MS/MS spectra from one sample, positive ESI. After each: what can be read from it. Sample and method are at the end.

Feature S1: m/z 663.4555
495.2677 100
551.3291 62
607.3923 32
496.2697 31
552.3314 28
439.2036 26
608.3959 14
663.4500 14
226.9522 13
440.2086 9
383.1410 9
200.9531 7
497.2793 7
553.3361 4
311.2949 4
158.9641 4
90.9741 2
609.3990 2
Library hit: Tris(2,4-di-tert-butylphenyl)phosphate; C42H63O4P; [M+H]+; CC(C)(C)c1cc(C(C)(C)C)ccc1OP(=O)(Oc1ccc(C(C)(C)C)cc1C(C)(C)C)Oc1ccc(C(C)(C)C)cc1C(C)(C)C. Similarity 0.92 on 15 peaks. Eluted at 11.0 min.
Peak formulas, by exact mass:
- m/z 663.4500 C42H64O4P+ (precursor)
- m/z 607.3923 C38H56O4P+ (C4H8 lost)
- m/z 551.3291 C34H48O4P+
- m/z 439.2036 C26H32O4P+
- m/z 383.1410 C22H24O4P+

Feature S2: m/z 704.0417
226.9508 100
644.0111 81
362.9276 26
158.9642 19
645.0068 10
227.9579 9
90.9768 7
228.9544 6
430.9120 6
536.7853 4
Formula only (level 4): C19H21ClF3N3O20, [M+H]+. Eluted at 0.2 min.
Peak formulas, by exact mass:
- m/z 645.0068 C17H17ClF3N2O19+ (C2H5NO lost)
- m/z 644.0111 C18H18ClF3NO19+ (CH4N2O lost)
- m/z 227.9579 C4F2NO8+

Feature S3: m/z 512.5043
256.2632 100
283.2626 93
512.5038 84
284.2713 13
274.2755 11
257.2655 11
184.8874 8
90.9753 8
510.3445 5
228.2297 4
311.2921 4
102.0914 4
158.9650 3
Composition C32H66NO3+; not identified further. (p = 0.94). Eluted at 9.0 min.
Peak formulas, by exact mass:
- m/z 512.5038 C32H66NO3+ (precursor)
- m/z 283.2626 C18H35O2+
- m/z 256.2632 C16H34NO+

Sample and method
Acquired on: impact
This injection: run type: blank; method: C18 RP-UHPLC, positive mode, Bruker maXis Impact
Title: SEED Sediment Samples Dec 2018
